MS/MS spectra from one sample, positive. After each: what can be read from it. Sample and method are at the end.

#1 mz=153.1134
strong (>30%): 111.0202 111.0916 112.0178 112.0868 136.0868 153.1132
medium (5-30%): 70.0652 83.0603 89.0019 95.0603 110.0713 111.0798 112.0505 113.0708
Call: The ion is C7H13N4+. RT 11.6 min.
Peak assignments: 70.0652 C4H8N+ (C3H5N3 lost); 83.0603 C4H7N2+ (C3H6N2 lost); 95.0603 C5H7N2+ (C2H6N2 lost); 110.0713 C5H8N3+ (C2H5N lost); 111.0916 C6H11N2+ (CH2N2 lost); 112.0868 C5H10N3+ (C2H3N lost); 136.0868 C7H10N3+ (NH3 lost); 153.1132 C7H13N4+ (precursor)

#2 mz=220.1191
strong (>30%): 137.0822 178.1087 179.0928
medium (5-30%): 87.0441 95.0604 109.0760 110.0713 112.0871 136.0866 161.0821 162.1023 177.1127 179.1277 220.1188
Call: Ion formula probably C10H14N5O+. RT 11.8 min.
Peak assignments: 95.0604 C5H7N2+; 109.0760 C6H9N2+; 110.0713 C5H8N3+; 112.0871 C5H10N3+; 136.0866 C7H10N3+ (C3H4N2O lost); 137.0822 C6H9N4+ (C4H5NO lost); 161.0821 C8H9N4+ (C2H5NO lost); 162.1023 C9H12N3+ (CH2N2O lost); 178.1087 C8H12N5+ (C2H2O lost); 179.0928 C8H11N4O+ (C2H3N lost); 220.1188 C10H14N5O+ (precursor)

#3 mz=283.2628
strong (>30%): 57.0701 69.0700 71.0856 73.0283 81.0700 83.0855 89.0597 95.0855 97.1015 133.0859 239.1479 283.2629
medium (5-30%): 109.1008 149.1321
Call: The ion is C18H35O2+. RT 11.6 min.
Peak assignments: 57.0701 C4H9+; 69.0700 C5H9+; 71.0856 C5H11+; 73.0283 C3H5O2+; 81.0700 C6H9+; 83.0855 C6H11+; 95.0855 C7H11+; 97.1015 C7H13+; 109.1008 C8H13+; 149.1321 C11H17+; 283.2629 C18H35O2+ (precursor)

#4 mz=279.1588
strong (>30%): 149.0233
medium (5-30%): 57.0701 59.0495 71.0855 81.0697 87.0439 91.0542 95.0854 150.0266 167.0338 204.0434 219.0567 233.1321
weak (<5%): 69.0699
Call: Ion C16H23O4+, likely [M+H]+ of C16H22O4; structure open. RT 11.9 min.
Peak assignments: 57.0701 C4H9+; 59.0495 C3H7O+; 69.0699 C5H9+; 71.0855 C5H11+; 81.0697 C6H9+; 87.0439 C4H7O2+; 91.0542 C7H7+; 95.0854 C7H11+; 149.0233 C8H5O3+; 167.0338 C8H7O4+
Chance of each structure for C16H22O4 [M+H]+: Octyl hydrogen phthalate, CCCCCCCCOC(=O)c1ccccc1C(=O)O 0.17; Dibutyl phthalate, CCCCOC(=O)c1ccccc1C(=O)OCCCC 0.08; Diisobutyl phthalate, CC(C)COC(=O)c1ccccc1C(=O)OCC(C)C 0.05; MEHP, CCCCC(CC)COC(=O)c1ccccc1C(=O)O 0.03; 2-[3-(2-acetyloxypropan-2-yl)phenyl]propan-2-yl acetate, CC(=O)OC(C)(C)c1cccc(C(C)(C)OC(C)=O)c1 0.03; not listed 0.64

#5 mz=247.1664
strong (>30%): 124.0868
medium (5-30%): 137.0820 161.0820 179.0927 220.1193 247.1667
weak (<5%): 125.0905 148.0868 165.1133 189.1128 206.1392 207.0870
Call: The ion is C12H19N6+. RT 11.5 min.
Peak assignments: 124.0868 C6H10N3+; 137.0820 C6H9N4+; 161.0820 C8H9N4+ (C4H10N2 lost); 247.1667 C12H19N6+ (precursor)

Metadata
MS platform: Q Exactive
Preparation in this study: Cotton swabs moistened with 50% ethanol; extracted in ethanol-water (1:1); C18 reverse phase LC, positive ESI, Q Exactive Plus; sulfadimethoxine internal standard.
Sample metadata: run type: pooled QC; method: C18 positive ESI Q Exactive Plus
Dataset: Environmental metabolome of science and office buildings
Keywords: built environment
Repository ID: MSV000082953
